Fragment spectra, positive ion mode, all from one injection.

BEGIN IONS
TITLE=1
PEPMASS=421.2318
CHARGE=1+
141.088 5 C6H14NaO2+
146.982 100 C2H5NaO4P+
203.044 17 C6H13NaO4P+
221.055 49 C6H15NaO5P+
321.144 86 C12H27NaO6P+
322.147 11
421.232 41 C18H39NaO7P+ (precursor)
END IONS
C18H39NaO7P+; most likely C18H39O7P as [M+Na]+. No structure assigned. Class: Organic phosphoric acids and derivatives. tR 18.9 min.
Chance of each structure for C18H39O7P [M+Na]+: Tri(butoxyethyl)phosphate, CCCCOCCOP(=O)(OCCOCCCC)OCCOCCCC (17%) | not listed (83%)

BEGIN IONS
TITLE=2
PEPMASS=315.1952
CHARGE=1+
187.112 100 C13H15O+
199.111 9 C14H15O+
213.127 6 C15H17O+
227.143 10 C16H19O+
269.190 10 C19H25O+
315.195 34 C20H27O3+ (precursor)
END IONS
Putatively 1,4a-dimethyl-9-oxo-7-propan-2-yl-3,4,10,10a-tetrahydro-2H-phenanthrene-1-carboxylic acid (C20H26O3, [M+H]+): CC(C)c1ccc2c(c1)C(=O)CC1C(C)(C(=O)O)CCCC21C. Class: Lipids and lipid-like molecules / Prenol lipids. tR 18.0 min.

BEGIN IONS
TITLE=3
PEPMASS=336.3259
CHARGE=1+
69.070 37 C5H9+
81.070 56 C6H9+
83.085 54 C6H11+
95.085 77 C7H11+
97.101 61 C7H13+
109.101 75 C8H13+
111.117 33 C8H15+
121.101 37 C9H13+
123.117 47 C9H15+
135.117 40 C10H15+
149.132 29 C11H17+
301.289 68 C22H37+
319.299 100 C22H39O+
336.326 30 C22H42NO+ (precursor)
END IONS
C22H42NO+; most likely C22H41NO as [M+H]+. No structure assigned. tR 21.6 min.

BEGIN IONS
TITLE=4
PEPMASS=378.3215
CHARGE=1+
57.070 10 C4H9+
64.982 5
71.085 18 C5H11+
85.101 15 C6H13+
107.070 9 C4H11O3+
109.110 5
117.054 100 C5H9O3+
159.816 5
173.195 5
179.090 5 C7H15O5+
231.855 4
239.811 4
283.109 5
375.361 4
END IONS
C20H44NO5+; most likely C20H40O5 as [M+NH4]+. No structure assigned. tR 20.7 min.
Chance of each structure for C20H40O5 [M+NH4]+: methyl 2-[2-(2-tridecoxyethoxy)ethoxy]acetate, CCCCCCCCCCCCCOCCOCCOCC(=O)OC (43%) | 3-[2-(2-tridecoxyethoxy)ethoxy]propanoic acid, CCCCCCCCCCCCCOCCOCCOCCC(=O)O (4%) | not listed (53%)

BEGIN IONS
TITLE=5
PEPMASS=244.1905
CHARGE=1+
69.069 22 C5H9+
81.070 31 C6H9+
83.085 54 C6H11+
93.070 12 C7H9+
95.085 23 C7H11+
97.064 12 C6H9O+
97.101 58 C7H13+
107.085 31 C8H11+
109.101 10 C8H13+
111.080 13 C7H11O+
121.101 35 C9H13+
163.148 100 C12H19+
181.158 35 C12H21O+
198.185 10 C12H24NO+
END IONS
Ion formula C13H26NO3+; adduct and structure open. tR 21.2 min.

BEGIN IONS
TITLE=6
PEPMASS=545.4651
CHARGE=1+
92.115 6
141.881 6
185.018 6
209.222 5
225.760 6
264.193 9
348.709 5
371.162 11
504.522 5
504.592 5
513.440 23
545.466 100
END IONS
Unknown. tR 21.8 min.

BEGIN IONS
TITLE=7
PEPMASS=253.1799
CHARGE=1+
97.028 5 C5H5O2+
123.044 6 C7H7O2+
141.055 63 C7H9O3+
179.107 21 C11H15O2+
197.117 100 C11H17O3+
END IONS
C15H25O3+; most likely C15H24O3 as [M+H]+. No structure assigned. tR 17.0 min.
Chance of each structure for C15H24O3 [M+H]+: 5,7-ditert-butyl-8-oxabicyclo[3.2.1]octane-3,6-dione, CC(C)(C)C1C(=O)C2(C(C)(C)C)CC(=O)CC1O2 (9%) | CC(C)(C)CC(=O)C=CC=CC(=O)OC(C)(C)C (in silico) (4%) | not listed (87%)

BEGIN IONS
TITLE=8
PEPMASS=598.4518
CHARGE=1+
57.033 100 C3H5O+
59.049 50 C3H7O+
69.069 7 C5H9+
75.043 7 C3H7O2+
79.053 6 C6H7+
81.070 23 C6H9+
97.064 24 C6H9O+
99.080 46 C6H11O+
101.095 14 C6H13O+
115.075 84 C6H11O2+
117.091 19 C6H13O2+
122.880 4
157.122 71 C9H17O2+
175.131 6
END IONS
C30H64NO10+; most likely C30H60O10 as [M+NH4]+. No structure assigned. Class: Organooxygen compounds. tR 18.4 min.
Chance of each structure for C30H60O10 [M+NH4]+: C=CCOCC(C)OCC(C)OCC(C)OCC(C)OCC(C)OCC(C)OCC(C)OCC(C)OCC(C)O (in silico) (18%) | C=CCOC(C)COC(C)COC(C)COC(C)COC(C)COC(C)COC(C)COC(C)COC(C)CO (in silico) (5%) | not listed (77%)

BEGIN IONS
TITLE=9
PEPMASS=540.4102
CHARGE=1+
57.033 100 C3H5O+
59.049 64 C3H7O+
75.044 7 C3H7O2+
81.070 24 C6H9+
97.064 12 C6H9O+
99.080 49 C6H11O+
101.096 10 C6H13O+
115.075 61 C6H11O2+
117.091 24 C6H13O2+
156.923 8
157.122 70 C9H17O2+
END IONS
C27H58NO9+; most likely C27H54O9 as [M+NH4]+. No structure assigned. Class: Organooxygen compounds. tR 17.9 min.
Chance of each structure for C27H54O9 [M+NH4]+: C=CCOCC(C)OCC(C)OCC(C)OCC(C)OCC(C)OCC(C)OCC(C)OCC(C)O (in silico) (19%) | C=CCOC(C)COC(C)COC(C)COC(C)COC(C)COC(C)COC(C)COC(C)CO (in silico) (3%) | not listed (78%)

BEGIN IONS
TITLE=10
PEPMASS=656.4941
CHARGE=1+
57.033 100 C3H5O+
59.049 48 C3H7O+
75.044 7 C3H7O2+
81.070 23 C6H9+
97.065 20 C6H9O+
99.080 37 C6H11O+
101.096 9 C6H13O+
115.075 84 C6H11O2+
117.091 19 C6H13O2+
157.122 75 C9H17O2+
158.125 9
577.395 6
END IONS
C33H70NO11+; most likely C33H66O11 as [M+NH4]+. No structure assigned. Class: Organooxygen compounds. tR 19.0 min.
Chance of each structure for C33H66O11 [M+NH4]+: C=CCOCC(C)OCC(C)OCC(C)OCC(C)OCC(C)OCC(C)OCC(C)OCC(C)OCC(C)OCC(C)O (in silico) (10%) | C=CCOC(C)COC(C)COC(C)COC(C)COC(C)COC(C)COC(C)COC(C)COC(C)COC(C)CO (in silico) (8%) | CCC(C)(C)C(=O)OCC(C)OCC(C)OCC(C)OCC(C)OCC(C)OCC(C)OCC(C)OCC(C)OCC(C)O (3%) | C=CCOCCCOCCCOCCCOCCCOCCCOCCCOCCCOCCCOCCCOCC(C)O (3%) | not listed (76%)

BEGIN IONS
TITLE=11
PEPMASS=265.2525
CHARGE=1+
69.070 22 C5H9+
81.070 20 C6H9+
83.085 32 C6H11+
95.085 28 C7H11+
97.064 11 C6H9O+
97.101 37 C7H13+
109.101 22 C8H13+
111.080 14 C7H11O+
111.117 19 C8H15+
121.101 17 C9H13+
135.117 21 C10H15+
149.132 16 C11H17+
247.242 29 C18H31+
265.252 100 C18H33O+ (precursor)
END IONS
Ion formula C18H33O+; adduct and structure open. Class: Fatty Acyls. tR 20.6 min.

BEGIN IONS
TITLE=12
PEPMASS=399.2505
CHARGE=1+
55.054 21 C4H7+
57.070 60 C4H9+
59.049 7 C3H7O+
83.085 53 C6H11+
98.984 56 H4O4P+
101.096 71 C6H13O+
125.000 22 C2H6O4P+
142.123 7
143.010 62 C2H8O5P+
199.073 100 C6H16O5P+
200.076 5
299.160 5
END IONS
[M+H]+, C18H39O7P, C(C)CCOCCOP(=O)(OCCOCCCC)OCCOCCCC, Tri(butoxyethyl)phosphate [level 2]. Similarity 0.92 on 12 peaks. tR 18.8 min.

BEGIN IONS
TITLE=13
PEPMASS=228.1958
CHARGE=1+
67.054 13 C5H7+
69.070 13 C5H9+
81.070 36 C6H9+
83.085 35 C6H11+
95.085 100 C7H11+
97.101 27 C7H13+
109.101 71 C8H13+
119.085 15 C9H11+
123.117 13 C9H15+
133.101 23 C10H13+
151.148 10 C11H19+
175.148 45 C13H19+
193.159 19 C13H21O+
210.185 51 C13H24NO+
END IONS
Ion formula C13H26NO2+; adduct and structure open. tR 21.1 min.

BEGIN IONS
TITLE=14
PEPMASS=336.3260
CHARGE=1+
69.070 46 C5H9+
81.070 71 C6H9+
83.085 69 C6H11+
95.085 100 C7H11+
97.101 68 C7H13+
109.101 91 C8H13+
121.101 40 C9H13+
123.117 61 C9H15+
135.117 51 C10H15+
147.117 42 C11H15+
161.132 39 C12H17+
301.289 84 C22H37+
319.299 92 C22H39O+
336.325 62 C22H42NO+ (precursor)
END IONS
C22H42NO+; most likely C22H41NO as [M+H]+. No structure assigned. tR 21.8 min.

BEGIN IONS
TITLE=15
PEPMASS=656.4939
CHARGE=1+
57.033 100 C3H5O+
59.049 47 C3H7O+
62.074 5
81.070 23 C6H9+
97.064 19 C6H9O+
99.080 37 C6H11O+
101.096 9 C6H13O+
115.075 79 C6H11O2+
117.091 20 C6H13O2+
129.134 4
149.989 5
157.122 73 C9H17O2+
238.949 5
423.168 5
END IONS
C33H70NO11+; most likely C33H66O11 as [M+NH4]+. No structure assigned. Class: Organooxygen compounds. tR 19.0 min.
Chance of each structure for C33H66O11 [M+NH4]+: C=CCOCC(C)OCC(C)OCC(C)OCC(C)OCC(C)OCC(C)OCC(C)OCC(C)OCC(C)OCC(C)O (in silico) (10%) | C=CCOC(C)COC(C)COC(C)COC(C)COC(C)COC(C)COC(C)COC(C)COC(C)COC(C)CO (in silico) (8%) | CCC(C)(C)C(=O)OCC(C)OCC(C)OCC(C)OCC(C)OCC(C)OCC(C)OCC(C)OCC(C)OCC(C)O (3%) | C=CCOCCCOCCCOCCCOCCCOCCCOCCCOCCCOCCCOCCCOCC(C)O (3%) | not listed (76%)

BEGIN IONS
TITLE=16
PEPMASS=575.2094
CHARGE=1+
69.070 7 C5H9+
117.054 4 C5H9O3+
149.023 25 C8H5O3+
157.047 11 C5H10NaO4+
167.034 18 C8H7O4+
217.086 34 C13H13O3+
235.096 7 C13H15O4+
253.107 62 C13H17O5+
255.047 48 C9H12NaO7+
257.078 7 C13H14NaO4+
321.169 78 C18H25O5+
459.163 12
489.138 16
575.209 100 C27H36NaO12+ (precursor)
END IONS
C27H36NaO12+; most likely C27H36O12 as [M+Na]+. No structure assigned. tR 17.3 min.

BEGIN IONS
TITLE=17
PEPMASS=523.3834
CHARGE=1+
57.033 100 C3H5O+
59.049 47 C3H7O+
75.044 11 C3H7O2+
79.115 4
81.070 21 C6H9+
97.065 22 C6H9O+
99.080 31 C6H11O+
115.075 76 C6H11O2+
117.091 16 C6H13O2+
157.122 50 C9H17O2+
322.997 4
478.781 5
516.805 5
END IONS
C27H55O9+; most likely C27H54O9 as [M+H]+. No structure assigned. Class: Organooxygen compounds. tR 17.7 min.
Chance of each structure: PPG (9), CC(O)COC(C)COC(C)COC(C)COC(C)COC(C)COC(C)COC(C)COC(C)CO as [M+H-H2O]+ (16%) | C=CCOCC(C)OCC(C)OCC(C)OCC(C)OCC(C)OCC(C)OCC(C)OCC(C)O as [M+H]+ (in silico) (14%) | C=CCOC(C)COC(C)COC(C)COC(C)COC(C)COC(C)COC(C)COC(C)CO as [M+H]+ (in silico) (3%) | not listed (67%)

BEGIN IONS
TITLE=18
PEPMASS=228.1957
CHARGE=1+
67.054 12 C5H7+
81.070 34 C6H9+
83.085 32 C6H11+
95.085 100 C7H11+
97.101 27 C7H13+
109.101 66 C8H13+
111.080 11 C7H11O+
119.085 12 C9H11+
123.117 13 C9H15+
133.101 22 C10H13+
147.117 16 C11H15+
175.148 52 C13H19+
193.158 16 C13H21O+
210.185 54 C13H24NO+
END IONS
Ion formula C13H26NO2+; adduct and structure open. Class: Fatty Acyls. tR 21.1 min.

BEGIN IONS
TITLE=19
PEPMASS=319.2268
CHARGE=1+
109.101 6 C8H13+
139.075 4 C8H11O2+
147.117 8 C11H15+
149.096 8 C10H13O+
165.127 16 C11H17O+
191.143 16 C13H19O+
217.158 7 C15H21O+
229.194 4 C17H25+
231.211 7 C17H27+
245.226 5 C18H29+
255.211 35 C19H27+
273.221 34 C19H29O+
301.216 11 C20H29O2+
319.227 100 C20H31O3+ (precursor)
END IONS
C20H31O3+; most likely C20H30O3 as [M+H]+. No structure assigned. Class: Prenol lipids. tR 18.6 min.

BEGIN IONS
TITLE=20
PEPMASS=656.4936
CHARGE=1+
57.033 100 C3H5O+
59.049 39 C3H7O+
75.044 8 C3H7O2+
81.069 22 C6H9+
97.064 15 C6H9O+
99.080 47 C6H11O+
101.096 6 C6H13O+
115.075 61 C6H11O2+
117.091 19 C6H13O2+
157.122 61 C9H17O2+
158.125 9
523.329 5
END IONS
C33H70NO11+; most likely C33H66O11 as [M+NH4]+. No structure assigned. Class: Organooxygen compounds. tR 19.2 min.
Chance of each structure for C33H66O11 [M+NH4]+: C=CCOCC(C)OCC(C)OCC(C)OCC(C)OCC(C)OCC(C)OCC(C)OCC(C)OCC(C)OCC(C)O (in silico) (10%) | C=CCOC(C)COC(C)COC(C)COC(C)COC(C)COC(C)COC(C)COC(C)COC(C)COC(C)CO (in silico) (8%) | CCC(C)(C)C(=O)OCC(C)OCC(C)OCC(C)OCC(C)OCC(C)OCC(C)OCC(C)OCC(C)OCC(C)O (3%) | C=CCOCCCOCCCOCCCOCCCOCCCOCCCOCCCOCCCOCCCOCC(C)O (3%) | not listed (76%)

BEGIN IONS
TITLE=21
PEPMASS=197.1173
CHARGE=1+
57.070 5 C4H9+
81.033 4 C5H5O+
95.049 9 C6H7O+
97.028 25 C5H5O2+
99.044 13 C5H7O2+
113.060 4 C6H9O2+
123.044 25 C7H7O2+
137.096 7 C9H13O+
141.055 100 C7H9O3+
151.112 18 C10H15O+
179.107 67 C11H15O2+
197.117 48 C11H17O3+ (precursor)
END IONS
Ion formula C11H17O3+; adduct and structure open. tR 17.0 min.

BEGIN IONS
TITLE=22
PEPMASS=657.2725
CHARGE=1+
59.049 7 C3H7O+
195.063 47 C8H12NaO4+
209.078 31 C9H14NaO4+
213.073 27 C8H14NaO5+
281.100 100 C12H18NaO6+
295.115 74 C13H20NaO6+
299.110 43 C12H20NaO7+
367.136 38 C16H24NaO8+
381.152 61 C17H26NaO8+
385.147 39 C16H26NaO9+
453.176 7
467.188 25 C21H32NaO10+
471.182 13 C20H32NaO11+
553.223 8 C25H38NaO12+
END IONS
C29H46NaO15+; most likely C29H46O15 as [M+Na]+. No structure assigned. Class: Carboxylic acids and derivatives. tR 16.8 min.
Chance of each structure for C29H46O15 [M+Na]+: COC(=O)CC(C)OC(=O)CC(C)OC(=O)CC(C)OC(=O)CC(C)OC(=O)CC(C)OC(=O)CC(C)OC(=O)CC(C)O (in silico) (18%) | not listed (82%)

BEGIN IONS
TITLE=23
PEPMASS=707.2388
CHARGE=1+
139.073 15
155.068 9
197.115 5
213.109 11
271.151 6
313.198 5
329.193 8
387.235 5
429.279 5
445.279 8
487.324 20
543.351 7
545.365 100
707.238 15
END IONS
Not annotated. tR 19.4 min.

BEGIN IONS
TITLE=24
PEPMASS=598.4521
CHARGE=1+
57.033 100 C3H5O+
58.037 5
59.049 54 C3H7O+
75.044 9 C3H7O2+
81.070 24 C6H9+
97.065 21 C6H9O+
99.080 48 C6H11O+
101.096 10 C6H13O+
115.075 96 C6H11O2+
116.079 5
117.091 22 C6H13O2+
157.122 87 C9H17O2+
158.126 5
END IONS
C30H64NO10+; most likely C30H60O10 as [M+NH4]+. No structure assigned. Class: Organooxygen compounds. tR 18.4 min.
Chance of each structure for C30H60O10 [M+NH4]+: C=CCOCC(C)OCC(C)OCC(C)OCC(C)OCC(C)OCC(C)OCC(C)OCC(C)OCC(C)O (in silico) (18%) | C=CCOC(C)COC(C)COC(C)COC(C)COC(C)COC(C)COC(C)COC(C)COC(C)CO (in silico) (5%) | not listed (77%)

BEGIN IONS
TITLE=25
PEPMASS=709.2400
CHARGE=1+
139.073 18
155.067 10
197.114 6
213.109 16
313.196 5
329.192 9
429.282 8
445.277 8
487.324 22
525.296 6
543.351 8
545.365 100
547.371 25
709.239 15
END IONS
Unassigned. tR 19.4 min.

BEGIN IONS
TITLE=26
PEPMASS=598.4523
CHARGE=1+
57.033 100 C3H5O+
59.049 37 C3H7O+
75.044 9 C3H7O2+
79.054 4 C6H7+
81.070 21 C6H9+
97.065 14 C6H9O+
99.080 41 C6H11O+
101.096 8 C6H13O+
115.075 66 C6H11O2+
116.078 6
117.091 23 C6H13O2+
157.122 70 C9H17O2+
158.125 8
END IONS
C30H64NO10+; most likely C30H60O10 as [M+NH4]+. No structure assigned. tR 18.6 min.
Chance of each structure for C30H60O10 [M+NH4]+: C=CCOCC(C)OCC(C)OCC(C)OCC(C)OCC(C)OCC(C)OCC(C)OCC(C)OCC(C)O (in silico) (18%) | C=CCOC(C)COC(C)COC(C)COC(C)COC(C)COC(C)COC(C)COC(C)COC(C)CO (in silico) (5%) | not listed (77%)

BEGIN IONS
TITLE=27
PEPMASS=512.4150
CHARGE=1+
57.069 4 C4H9+
71.085 7 C5H11+
85.101 6 C6H13+
87.043 5 C4H7O2+
89.059 100 C4H9O2+
107.070 6 C4H11O3+
117.054 38 C5H9O3+
133.086 74 C6H13O3+
177.112 11 C8H17O4+
END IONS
C26H58NO8+; most likely C26H54O8 as [M+NH4]+. No structure assigned. Class: Organooxygen compounds. tR 19.1 min.
Chance of each structure for C26H54O8 [M+NH4]+: Dodecylheptaglycol, CCCCCCCCCCCCOCCOCCOCCOCCOCCOCCOCCO (32%) | CCCCCCCCCCC(C)OCCOCCOCCOCCOCCOCCOCCO (in silico) (4%) | not listed (64%)

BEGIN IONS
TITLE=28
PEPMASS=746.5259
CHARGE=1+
59.049 54 C3H7O+
80.895 5
102.009 5
103.074 15 C5H11O2+
105.891 4
117.090 11 C6H13O2+
131.070 100 C6H11O3+
138.891 5
165.115 4
171.099 5
218.124 5
333.292 5
428.812 5
530.548 5
END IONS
C36H76NO14+; most likely C36H72O14 as [M+NH4]+. No structure assigned. Class: Organooxygen compounds. tR 17.5 min.
Chance of each structure for C36H72O14 [M+NH4]+: CC(O)COC(C)COC(C)COC(C)COC(C)COC(C)COC(C)COC(C)COC(C)COC(C)COC(C)COCCC(=O)O (15%) | not listed (85%)

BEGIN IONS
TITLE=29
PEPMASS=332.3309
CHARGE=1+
58.065 3 C3H8N+
91.054 29 C7H7+
240.268 42 C16H34N+
332.331 100 C23H42N+ (precursor)
END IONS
[M]+ of C23H42N: Benzyl-dimethyl-tetradecylammonium, CCCCCCCCCCCCCC[N+](C)(C)Cc1ccccc1, or an isomer much like it. Class: Benzene and substituted derivatives. tR 17.3 min.
Chance of each structure for C23H42N [M]+: Benzyl-dimethyl-tetradecylammonium, CCCCCCCCCCCCCC[N+](C)(C)Cc1ccccc1 (97%) | not listed (3%)

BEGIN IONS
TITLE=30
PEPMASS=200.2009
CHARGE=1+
88.075 1 C4H10NO+
130.159 14 C8H20N+
144.138 7 C8H18NO+
200.201 100 C12H26NO+ (precursor)
END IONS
C12H26NO+; most likely C12H25NO as [M+H]+. No structure assigned. tR 16.9 min.
Chance of each structure for C12H25NO [M+H]+: N,N-dibutylbutanamide, CCCCN(CCCC)C(=O)CCC (28%) | N,N-dibutyl-2-methylpropanamide, CCCCN(CCCC)C(=O)C(C)C (14%) | not listed (58%)

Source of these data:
Source given for the study: environmental samples
MS platform: Q Exactive
Preparation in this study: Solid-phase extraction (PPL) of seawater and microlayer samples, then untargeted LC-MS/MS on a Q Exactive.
Setting: seaspray mesocosm
Material: sea surface microlayer
Extract: solid-phase extraction (PPL)
Study: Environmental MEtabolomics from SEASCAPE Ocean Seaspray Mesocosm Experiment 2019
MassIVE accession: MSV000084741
